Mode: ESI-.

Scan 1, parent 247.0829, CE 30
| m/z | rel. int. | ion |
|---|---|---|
| 65.0031 | 6 | C4HO- loss of C6H14O6 |
| 79.9573 | 53 |  |
| 83.0137 | 6 | C4H3O2- loss of C6H12O5 |
| 87.0450 | 100 | C4H7O2- loss of C6H8O5 |
| 111.0087 | 49 | C5H3O3- loss of C5H12O4 |
| 111.0451 | 26 | C6H7O2- loss of C4H8O5 |
| 112.9880 | 12 | C4HO4- loss of C6H14O3 |
| 124.0073 | 12 |  |
| 129.0556 | 6 | C6H9O3- loss of C4H6O4 |
| 136.9880 | 6 |  |
| 139.0399 | 8 | C7H7O3- loss of C3H8O4 |
| 157.0506 | 7 | C7H9O4- loss of C3H6O3 |
| 159.0299 | 6 | C6H7O5- loss of C4H8O2 |
| 183.0299 | 37 | C8H7O5- loss of C2H8O2 |
Annotation: Likely formula C10H16O7 ([M-H]-, ion C10H15O7-). Estimated probability 0.96.
Possible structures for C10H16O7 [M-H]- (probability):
  CCOC(=O)CC(O)(CC(=O)OCC)C(=O)O 0.49
  5-ethoxy-3-ethoxycarbonyl-3-hydroxy-5-oxopentanoic acid, CCOC(=O)CC(O)(CC(=O)O)C(=O)OCC 0.19
  something else 0.32

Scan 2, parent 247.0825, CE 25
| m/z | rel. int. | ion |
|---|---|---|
| 79.9569 | 10 |  |
| 83.0134 | 5 | C4H3O2- loss of C6H12O5 |
| 87.0447 | 100 | C4H7O2- loss of C6H8O5 |
| 111.0083 | 45 | C5H3O3- loss of C5H12O4 |
| 111.0447 | 12 | C6H7O2- loss of C4H8O5 |
| 112.9876 | 16 | C4HO4- loss of C6H14O3 |
| 123.0446 | 23 | C7H7O2- loss of C3H8O5 |
| 129.0553 | 16 | C6H9O3- loss of C4H6O4 |
| 136.9876 | 3 |  |
| 139.0396 | 5 | C7H7O3- loss of C3H8O4 |
| 157.0502 | 19 | C7H9O4- loss of C3H6O3 |
| 159.0295 | 19 | C6H7O5- loss of C4H8O2 |
| 167.0710 | 5 | C9H11O3- loss of CH4O4 |
| 183.0296 | 55 | C8H7O5- loss of C2H8O2 |
Annotation: Likely formula C10H16O7 ([M-H]-, ion C10H15O7-). Class: Carboxylic acids and derivatives. Estimated probability 0.97.
Possible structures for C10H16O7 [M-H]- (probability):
  CCOC(=O)CC(O)(CC(=O)OCC)C(=O)O 0.49
  5-ethoxy-3-ethoxycarbonyl-3-hydroxy-5-oxopentanoic acid, CCOC(=O)CC(O)(CC(=O)O)C(=O)OCC 0.19
  something else 0.32

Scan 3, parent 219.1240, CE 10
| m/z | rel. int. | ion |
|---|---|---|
| 129.0919 | 4 | C7H13O2- loss of C3H6O3 |
| 146.9610 | 1 |  |
| 155.1074 | 1 | C9H15O2- loss of CH2O2 + H2O |
| 172.9402 | 1 |  |
| 201.1132 | 7 | C10H17O4- loss of H2O |
| 219.1237 | 100 | precursor |
Annotation: Likely formula C10H20O5 ([M-H]-, ion C10H19O5-). Estimated probability 0.81.
Possible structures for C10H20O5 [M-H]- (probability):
  9,10,10-trihydroxydecanoic acid, O=C(O)CCCCCCCC(O)C(O)O 0.26
  something else 0.74

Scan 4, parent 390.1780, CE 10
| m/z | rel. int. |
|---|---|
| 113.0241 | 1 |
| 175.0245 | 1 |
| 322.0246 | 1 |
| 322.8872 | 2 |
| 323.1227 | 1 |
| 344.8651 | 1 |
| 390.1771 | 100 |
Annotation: No confident match or formula.

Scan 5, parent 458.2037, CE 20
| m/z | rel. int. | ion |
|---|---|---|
| 113.0242 | 5 | C5H5O3- |
| 174.9556 | 2 |  |
| 175.0245 | 3 | C6H7O6- |
| 193.0353 | 4 | C6H9O7- |
| 322.8871 | 1 |  |
| 327.1077 | 1 | C15H19O8- loss of C6H13NO2 |
| 373.1861 | 7 | C18H29O8- loss of C3H3NO2 |
| 390.0889 | 3 |  |
| 400.1488 | 1 |  |
| 412.1584 | 1 |  |
| 414.2125 | 21 | C20H32NO8- loss of CO2 |
| 440.1919 | 4 | C21H30NO9- loss of H2O |
| 458.2025 | 100 | precursor |
Annotation: Ion C21H32NO10-; neutral C21H33NO10, RDBE 6; structure open.

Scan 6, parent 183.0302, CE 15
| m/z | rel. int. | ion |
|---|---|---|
| 65.0032 | 4 | C4HO- loss of C4H6O4 |
| 94.9170 | 1 |  |
| 111.0087 | 2 | C5H3O3- loss of C3H4O2 |
| 111.0451 | 26 | C6H7O2- loss of C2O3 |
| 136.8944 | 1 |  |
| 136.9880 | 7 |  |
| 138.9067 | 1 |  |
| 139.0399 | 1 |  |
| 139.0764 | 1 |  |
| 154.9985 | 5 |  |
| 183.0299 | 100 | precursor |
Annotation: Composition C8H7O5-; not identified further. Estimated probability 0.99.

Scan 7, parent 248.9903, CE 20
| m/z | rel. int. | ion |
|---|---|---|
| 79.9572 | 6 |  |
| 80.9651 | 2 |  |
| 81.9530 | 1 |  |
| 112.9855 | 6 |  |
| 121.0293 | 14 | C7H5O2- loss of CH4O3S2 |
| 126.9527 | 5 | CH3O3S2- loss of C7H6O2 |
| 127.0509 | 1 |  |
| 136.9094 | 1 |  |
| 169.0328 | 61 | C8H9O2S- loss of SO3 |
| 192.9288 | 1 |  |
| 202.9873 | 1 |  |
| 205.0864 | 1 |  |
| 220.9237 | 2 |  |
| 248.9898 | 100 | precursor |
Annotation: Likely formula C8H10O5S2 ([M-H]-, ion C8H9O5S2-). Class: Organic sulfuric acids and derivatives. Estimated probability 0.98.

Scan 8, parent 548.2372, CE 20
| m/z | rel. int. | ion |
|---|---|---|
| 113.0235 | 1 | C5H5O3- |
| 175.0240 | 1 | C6H7O6- |
| 240.1349 | 3 | C11H18N3O3- |
| 413.1456 | 1 | C20H21N4O6- loss of C5H13NO3 |
| 518.2256 | 6 | C24H32N5O8- loss of CH2O |
| 530.2258 | 2 | C25H32N5O8- loss of H2O |
| 548.2361 | 100 | precursor |
Annotation: Likely formula C25H35N5O9 ([M-H]-, ion C25H34N5O9-). Estimated probability 0.94.

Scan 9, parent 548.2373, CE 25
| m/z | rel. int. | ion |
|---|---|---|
| 113.0236 | 3 | C5H5O3- |
| 175.0241 | 1 |  |
| 223.1081 | 3 | C11H15N2O3- |
| 231.0769 | 1 | C12H11N2O3- |
| 237.0874 | 2 | C11H13N2O4- |
| 240.1350 | 19 | C11H18N3O3- |
| 241.1188 | 2 | C11H17N2O4- |
| 306.1093 | 4 | C14H16N3O5- |
| 324.1197 | 1 |  |
| 474.2356 | 1 |  |
| 518.2255 | 35 | C24H32N5O8- loss of CH2O |
| 519.2284 | 1 |  |
| 530.2256 | 8 | C25H32N5O8- loss of H2O |
| 548.2361 | 100 | precursor |
Annotation: Likely formula C25H35N5O9 ([M-H]-, ion C25H34N5O9-). Estimated probability 0.99.

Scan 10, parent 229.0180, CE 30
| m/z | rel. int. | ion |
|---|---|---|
| 79.9572 | 3 |  |
| 149.0607 | 100 | C9H9O2- loss of SO3 |
| 229.0179 | 6 | precursor |
Annotation: Likely formula C9H10O5S ([M-H]-, ion C9H9O5S-). Estimated probability 1.00.
Possible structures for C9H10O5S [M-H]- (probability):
  [2-hydroxy-5-(prop-2-en-1-yl)phenyl]oxidanesulfonic acid, C=CCc1ccc(O)c(OS(=O)(=O)O)c1 0.15
  4-allylpyrocatechol sulfate, C=CCc1ccc(OS(=O)(=O)O)c(O)c1 0.07
  something else 0.78

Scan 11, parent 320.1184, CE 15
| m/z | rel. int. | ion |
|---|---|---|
| 102.9566 | 1 |  |
| 120.0123 | 52 | C3H6NO2S- |
| 155.1076 | 2 |  |
| 174.9560 | 16 |  |
| 181.0481 | 2 |  |
| 183.8978 | 1 |  |
| 184.0052 | 1 |  |
| 199.0976 | 51 | C10H15O4- loss of C3H7NO2S |
| 233.0854 | 35 | C10H17O4S- loss of C3H5NO2 |
| 240.0665 | 1 |  |
| 253.0226 | 4 |  |
| 264.8964 | 1 |  |
| 276.8967 | 1 |  |
| 320.1176 | 100 | precursor |
Annotation: Composition C13H22NO6S-; not identified further. Estimated probability 0.99.

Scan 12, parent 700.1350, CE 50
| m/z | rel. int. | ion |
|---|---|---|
| 79.9557 | 20 |  |
| 80.9635 | 7 |  |
| 85.0277 | 2 |  |
| 113.0228 | 2 |  |
| 147.0307 | 2 |  |
| 153.0652 | 1 |  |
| 160.0389 | 3 |  |
| 162.0545 | 100 | C7H7F3N- |
| 163.0578 | 7 |  |
| 184.0363 | 2 |  |
| 242.0115 | 70 |  |
| 243.0150 | 5 |  |
| 259.1072 | 1 |  |
Annotation: Formula only (level 4): C26H30F3N3O14, [M+Cl]-.

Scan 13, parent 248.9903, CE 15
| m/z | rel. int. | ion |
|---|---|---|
| 79.9572 | 2 |  |
| 80.9648 | 1 |  |
| 81.9528 | 1 |  |
| 112.9855 | 5 |  |
| 121.0293 | 2 | C7H5O2- loss of CH4O3S2 |
| 126.9527 | 2 | CH3O3S2- loss of C7H6O2 |
| 127.0510 | 1 |  |
| 169.0328 | 17 | C8H9O2S- loss of SO3 |
| 180.9121 | 1 |  |
| 202.9128 | 1 |  |
| 202.9875 | 1 |  |
| 205.0867 | 1 |  |
| 220.9237 | 1 |  |
| 248.9898 | 100 | precursor |
Annotation: Likely formula C8H10O5S2 ([M-H]-, ion C8H9O5S2-). Estimated probability 0.98.

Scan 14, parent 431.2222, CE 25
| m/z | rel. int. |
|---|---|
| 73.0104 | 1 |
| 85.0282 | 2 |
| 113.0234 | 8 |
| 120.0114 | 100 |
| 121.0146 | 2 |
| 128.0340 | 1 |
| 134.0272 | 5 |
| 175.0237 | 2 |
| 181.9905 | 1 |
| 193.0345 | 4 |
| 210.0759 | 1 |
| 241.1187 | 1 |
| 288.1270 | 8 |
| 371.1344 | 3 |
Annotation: Unknown.

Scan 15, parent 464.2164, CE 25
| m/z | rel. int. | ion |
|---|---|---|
| 103.0511 | 5 | C3H7N2O2- |
| 113.0243 | 14 | C5H5O3- |
| 152.0714 | 5 | C8H10NO2- |
| 164.0717 | 12 | C9H10NO2- |
| 195.0774 | 10 | C9H11N2O3- |
| 263.1403 | 21 | C14H19N2O3- |
| 299.1368 | 13 | C12H19N4O5- loss of C9H11NO2 |
| 316.1668 | 8 | C17H22N3O3- loss of C4H8N2O4 |
| 343.1301 | 24 | C18H19N2O5- loss of C3H11N3O2 |
| 360.1568 | 31 | C18H22N3O5- loss of C3H8N2O2 |
| 419.0795 | 8 |  |
| 434.2048 | 12 | C20H28N5O6- loss of CH2O |
| 446.2050 | 6 | C21H28N5O6- loss of H2O |
| 464.2155 | 100 | precursor |
Annotation: Likely formula C21H31N5O7 ([M-H]-, ion C21H30N5O7-). Estimated probability 0.99.
Possible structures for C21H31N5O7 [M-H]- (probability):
  CC(C)C(NC(=O)C(CC(N)=O)NC(=O)C(N)CO)C(=O)NC(Cc1ccccc1)C(=O)O (in silico) 0.10
  something else 0.90

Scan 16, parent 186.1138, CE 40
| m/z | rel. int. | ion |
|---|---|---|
| 57.9755 | 4 |  |
| 58.0294 | 3 |  |
| 59.0136 | 3 |  |
| 79.9573 | 7 |  |
| 88.0403 | 41 | C3H6NO2- loss of C6H10O |
| 93.0344 | 4 |  |
| 107.0502 | 36 | C7H7O- loss of C2H9NO2 |
| 114.0923 | 100 | C6H12NO- loss of C3H4O2 |
| 130.0870 | 2 |  |
| 142.0954 | 7 |  |
| 142.8981 | 7 |  |
| 157.9547 | 3 |  |
| 158.0611 | 4 |  |
| 158.8930 | 4 |  |
Annotation: Likely formula C9H17NO3 ([M-H]-, ion C9H16NO3-). Estimated probability 0.96.

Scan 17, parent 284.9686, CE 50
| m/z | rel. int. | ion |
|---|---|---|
| 79.9566 | 100 |  |
| 95.0131 | 7 | C5H3O2- loss of C3H3NaO6S |
| 96.9593 | 5 | HO4S- loss of C8H5NaO4 |
| 111.0080 | 4 |  |
| 118.9413 | 11 |  |
| 123.0080 | 20 |  |
| 138.0314 | 4 |  |
| 139.0029 | 21 |  |
| 167.9176 | 3 |  |
| 168.0271 | 4 |  |
| 169.9649 | 4 |  |
| 202.9650 | 69 |  |
| 203.9685 | 4 |  |
| 225.9549 | 14 |  |
Annotation: Composition C8H6NaO8S-; not identified further. Class: Benzene and substituted derivatives. Another ion of the same compound would help confirm this. Estimated probability 0.94.

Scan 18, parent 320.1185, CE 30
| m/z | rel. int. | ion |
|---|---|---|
| 75.0087 | 3 |  |
| 120.0124 | 100 | C3H6NO2S- |
| 137.0972 | 2 |  |
| 146.9611 | 10 |  |
| 155.1077 | 47 | C9H15O2- loss of C4H7NO4S |
| 164.8955 | 3 |  |
| 174.9561 | 10 |  |
| 181.0483 | 6 |  |
| 195.0640 | 4 |  |
| 199.0976 | 34 | C10H15O4- loss of C3H7NO2S |
| 233.0855 | 14 | C10H17O4S- loss of C3H5NO2 |
| 240.0957 | 6 |  |
| 277.0562 | 3 |  |
| 320.1178 | 20 | precursor |
Annotation: Composition C13H22NO6S-; not identified further. Estimated probability 0.99.

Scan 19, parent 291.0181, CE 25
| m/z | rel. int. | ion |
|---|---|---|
| 79.9566 | 6 |  |
| 149.0602 | 4 | C9H9O2- loss of CH2O6S |
| 164.8355 | 5 |  |
| 165.0550 | 6 | C9H9O3- loss of CH2O5S |
| 170.8832 | 5 |  |
| 193.0501 | 9 | C10H9O4- loss of H2O4S |
| 199.0969 | 5 |  |
| 210.9465 | 5 |  |
| 211.0607 | 100 | C10H11O5- loss of SO3 |
| 212.0642 | 8 |  |
| 229.0172 | 7 | C9H9O5S- loss of CH2O3 |
| 245.0122 | 4 |  |
| 264.9254 | 5 |  |
| 291.0177 | 41 | precursor |
Annotation: Composition C10H11O8S-; not identified further. Estimated probability 1.00.

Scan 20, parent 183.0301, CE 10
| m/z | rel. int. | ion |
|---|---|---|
| 65.0031 | 1 | C4HO- loss of C4H6O4 |
| 111.0451 | 5 | C6H7O2- loss of C2O3 |
| 136.8946 | 1 |  |
| 136.9880 | 1 |  |
| 138.9067 | 1 |  |
| 154.9985 | 1 |  |
| 183.0299 | 100 | precursor |
Annotation: Likely formula C8H8O5 ([M-H]-, ion C8H7O5-). Estimated probability 0.99.
Possible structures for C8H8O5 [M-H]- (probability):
  ethyl (2E)-2-(4-hydroxy-5-oxofuran-2-ylidene)acetate, CCOC(=O)C=C1C=C(O)C(=O)O1 0.24
  ethyl 2-(2,5-dioxofuran-3-yl)acetate, CCOC(=O)CC1=CC(=O)OC1=O 0.07
  ethyl 2-methyl-4,5-dioxofuran-3-carboxylate, CCOC(=O)C1=C(C)OC(=O)C1=O 0.05
  something else 0.64

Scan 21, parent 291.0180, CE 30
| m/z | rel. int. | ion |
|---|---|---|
| 79.9566 | 8 |  |
| 123.0445 | 4 |  |
| 134.0367 | 5 |  |
| 149.0601 | 8 | C9H9O2- loss of CH2O6S |
| 164.8356 | 4 |  |
| 165.0550 | 12 | C9H9O3- loss of CH2O5S |
| 170.8831 | 5 |  |
| 193.0501 | 21 | C10H9O4- loss of H2O4S |
| 210.9462 | 4 |  |
| 211.0607 | 100 | C10H11O5- loss of SO3 |
| 212.0641 | 8 |  |
| 229.0172 | 5 | C9H9O5S- loss of CH2O3 |
| 245.0120 | 4 | C9H9O6S- loss of CH2O2 |
| 291.0177 | 13 | precursor |
Annotation: Composition C10H11O8S-; not identified further. Class: Phenylpropanoic acids. Estimated probability 1.00.

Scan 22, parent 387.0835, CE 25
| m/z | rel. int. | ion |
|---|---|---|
| 224.0710 | 5 | C14H10NO2- loss of C4H5NO6 |
| 242.0817 | 7 | C14H12NO3- loss of C4H3NO5 |
| 268.0610 | 52 | C15H10NO4- loss of C3H5NO4 |
| 269.0644 | 6 |  |
| 281.0926 | 7 | C16H13N2O3- loss of C2H2O5 |
| 286.0716 | 7 | C15H12NO5- loss of C3H3NO3 |
| 299.1031 | 41 | C16H15N2O4- loss of C2O4 |
| 300.1066 | 5 |  |
| 312.0509 | 100 | C16H10NO6- loss of C2H5NO2 |
| 313.0543 | 13 |  |
| 325.0824 | 6 | C17H13N2O5- loss of CH2O3 |
| 343.0929 | 11 | C17H15N2O6- loss of CO2 |
| 369.0722 | 7 | C18H13N2O7- loss of H2O |
| 387.0830 | 70 | precursor |
Annotation: Likely formula C18H16N2O8 ([M-H]-, ion C18H15N2O8-). Estimated probability 0.99.

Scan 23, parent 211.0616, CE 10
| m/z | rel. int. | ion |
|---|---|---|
| 108.0216 | 3 |  |
| 123.0451 | 100 | C7H7O2- loss of C3H4O3 |
| 211.0614 | 26 | precursor |
Annotation: Likely formula C10H12O5 ([M-H]-, ion C10H11O5-). Estimated probability 0.94.
Possible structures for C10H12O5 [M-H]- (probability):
  3-hydroxy-2-(3-methoxyphenoxy)propanoic acid, COc1cccc(OC(CO)C(=O)O)c1 0.29
  beta-(2-Methoxyphenoxy)-lactic acid, COc1ccccc1OCC(O)C(=O)O 0.18
  something else 0.53

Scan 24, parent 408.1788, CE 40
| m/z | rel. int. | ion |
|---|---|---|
| 85.0294 | 36 | C4H5O2- |
| 96.0090 | 49 | C4H2NO2- |
| 98.0246 | 35 | C4H4NO2- |
| 113.0243 | 45 | C5H5O3- |
| 113.0355 | 21 | C4H5N2O2- |
| 119.0501 | 23 | C8H7O- |
| 130.0872 | 100 | C6H12NO2- |
| 138.0923 | 38 | C8H12NO- |
| 179.1189 | 24 | C10H15N2O- |
| 205.0982 | 36 | C11H13N2O2- |
| 223.1089 | 66 | C11H15N2O3- loss of C8H11NO4 |
| 232.1345 | 28 | C14H18NO2- loss of C5H8N2O5 |
| 267.0989 | 39 | C12H15N2O5- loss of C7H11NO2 |
| 373.1406 | 26 | C19H21N2O6- loss of H2O + NH3 |
Annotation: Likely formula C19H27N3O7 ([M-H]-, ion C19H26N3O7-). Estimated probability 0.96.

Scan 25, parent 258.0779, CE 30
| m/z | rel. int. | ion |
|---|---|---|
| 59.0137 | 5 | C2H3O2- loss of C12H9NO2 |
| 73.0294 | 49 | C3H5O2- loss of C11H7NO2 |
| 83.0137 | 22 | C4H3O2- loss of C10H9NO2 |
| 101.0244 | 4 | C4H5O3- loss of C10H7NO |
| 102.9487 | 4 |  |
| 128.0504 | 6 | C9H6N- loss of C5H6O4 |
| 129.0586 | 3 |  |
| 130.0661 | 100 | C9H8N- loss of C5H4O4 |
| 168.0818 | 15 | C12H10N- loss of C2H2O4 |
| 170.0974 | 5 | C12H12N- loss of C2O4 |
| 178.0589 | 5 |  |
| 179.0712 | 3 |  |
| 214.0873 | 3 |  |
| 230.0138 | 8 |  |
Annotation: Likely formula C14H13NO4 ([M-H]-, ion C14H12NO4-). Estimated probability 0.94.

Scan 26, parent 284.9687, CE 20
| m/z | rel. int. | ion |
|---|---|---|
| 79.9566 | 9 |  |
| 151.9226 | 2 |  |
| 154.0265 | 2 |  |
| 160.9849 | 6 |  |
| 168.0272 | 18 |  |
| 188.9800 | 3 |  |
| 195.9126 | 2 |  |
| 221.0063 | 6 | C8H6NaO6- loss of O2S |
| 222.9677 | 2 | C7H4NaO5S- loss of CH2O3 |
| 225.9549 | 29 |  |
| 240.9784 | 25 | C7H6NaO6S- loss of CO2 |
| 241.9818 | 2 |  |
| 269.9449 | 21 |  |
| 284.9683 | 100 | precursor |
Annotation: Composition C8H6NaO8S-; not identified further. Another ion of the same compound would help confirm this. Estimated probability 0.96.

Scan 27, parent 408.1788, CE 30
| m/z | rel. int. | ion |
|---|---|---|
| 85.0293 | 9 | C4H5O2- |
| 96.0090 | 9 | C4H2NO2- |
| 113.0243 | 29 | C5H5O3- |
| 130.0872 | 17 | C6H12NO2- |
| 156.0665 | 9 | C7H10NO3- |
| 205.0981 | 6 | C11H13N2O2- |
| 223.1088 | 32 | C11H15N2O3- loss of C8H11NO4 |
| 230.1186 | 6 | C14H16NO2- loss of C5H10N2O5 |
| 232.1345 | 6 | C14H18NO2- loss of C5H8N2O5 |
| 267.0989 | 22 | C12H15N2O5- loss of C7H11NO2 |
| 275.1403 | 16 | C15H19N2O3- loss of C4H7NO4 |
| 276.1243 | 14 | C15H18NO4- loss of C4H8N2O3 |
| 373.1407 | 100 | C19H21N2O6- loss of H2O + NH3 |
| 390.1673 | 6 | C19H24N3O6- loss of H2O |
Annotation: Likely formula C19H27N3O7 ([M-H]-, ion C19H26N3O7-). Estimated probability 1.00.

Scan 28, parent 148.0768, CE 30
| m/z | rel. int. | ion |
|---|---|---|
| 59.9590 | 2 |  |
| 79.9571 | 3 |  |
| 90.9711 | 7 |  |
| 91.0552 | 100 | C7H7- loss of C2H3NO |
| 91.9313 | 13 |  |
| 92.0504 | 35 | C6H6N- loss of C3H4O |
| 102.0344 | 5 | C7H4N- loss of C2H6O |
| 118.9658 | 4 |  |
| 119.9695 | 3 |  |
| 120.0454 | 10 | C7H6NO- loss of C2H4 |
| 121.0294 | 2 |  |
| 148.0767 | 26 | precursor |
Annotation: Likely formula C9H11NO ([M-H]-, ion C9H10NO-). Estimated probability 0.94.

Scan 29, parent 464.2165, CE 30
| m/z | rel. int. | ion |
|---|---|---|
| 103.0512 | 24 | C3H7N2O2- |
| 113.0243 | 38 | C5H5O3- |
| 151.0877 | 23 | C8H11N2O- |
| 152.0716 | 26 | C8H10NO2- |
| 164.0716 | 83 | C9H10NO2- |
| 195.0775 | 54 | C9H11N2O3- |
| 219.1504 | 22 | C13H19N2O- |
| 263.1403 | 78 | C14H19N2O3- |
| 299.1381 | 34 |  |
| 316.1668 | 31 | C17H22N3O3- loss of C4H8N2O4 |
| 343.1302 | 94 | C18H19N2O5- loss of C3H11N3O2 |
| 360.1568 | 100 | C18H22N3O5- loss of C3H8N2O2 |
| 434.2047 | 29 | C20H28N5O6- loss of CH2O |
| 464.2157 | 93 | precursor |
Annotation: Likely formula C21H31N5O7 ([M-H]-, ion C21H30N5O7-). Class: Polypeptides. Estimated probability 0.98.
Possible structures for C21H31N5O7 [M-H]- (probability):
  CC(C)C(NC(=O)C(CC(N)=O)NC(=O)C(N)CO)C(=O)NC(Cc1ccccc1)C(=O)O (in silico) 0.10
  something else 0.90

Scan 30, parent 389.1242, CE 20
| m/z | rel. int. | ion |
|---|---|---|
| 113.0235 | 3 | C5H5O3- |
| 174.9550 | 1 |  |
| 175.0236 | 1 | C6H7O6- |
| 193.0344 | 1 | C6H9O7- loss of C14H12O |
| 213.1121 | 1 |  |
| 286.1204 | 2 | C17H18O4-• |
| 329.1025 | 1 | C18H17O6- loss of C2H4O2 |
| 330.1103 | 3 | C18H18O6-• |
| 370.9750 | 1 |  |
| 371.1129 | 2 | C20H19O7- loss of H2O |
| 389.1235 | 100 | precursor |
Annotation: Ion formula probably C20H21O8-. Estimated probability 0.81.

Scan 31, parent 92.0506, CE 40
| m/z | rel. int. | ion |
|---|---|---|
| 65.0143 | 5 |  |
| 65.0395 | 12 | C5H5- loss of HCN |
| 66.0347 | 1 | C4H4N- loss of C2H2 |
| 75.0237 | 1 |  |
| 92.0504 | 100 | precursor |
Annotation: Likely formula C6H7N ([M-H]-, ion C6H6N-). Estimated probability 0.98.

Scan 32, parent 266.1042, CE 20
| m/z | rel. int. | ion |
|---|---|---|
| 74.0246 | 100 | C2H4NO2- loss of C11H12O3 |
| 137.8922 | 1 |  |
| 149.0607 | 5 | C9H9O2- loss of C4H7NO3 |
| 186.0560 | 4 | C11H8NO2- loss of C2H8O3 |
| 187.0399 | 1 |  |
| 206.0820 | 1 |  |
| 207.0900 | 3 |  |
| 219.8455 | 2 |  |
| 221.9864 | 2 |  |
| 222.1134 | 11 | C12H16NO3- loss of CO2 |
| 266.1033 | 43 | precursor |
Annotation: Likely formula C13H17NO5 ([M-H]-, ion C13H16NO5-). Estimated probability 0.74.

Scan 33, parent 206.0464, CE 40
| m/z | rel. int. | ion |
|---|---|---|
| 58.0296 | 1 |  |
| 75.0029 | 1 |  |
| 79.9573 | 2 |  |
| 118.9930 | 2 |  |
| 120.0819 | 2 |  |
| 146.0247 | 2 |  |
| 147.0326 | 100 | C8H5NO2-• |
| 162.0559 | 1 |  |
Annotation: Likely formula C10H9NO4 ([M-H]-, ion C10H8NO4-). Estimated probability 0.98.

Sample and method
Study organism: Homo sapiens
Study: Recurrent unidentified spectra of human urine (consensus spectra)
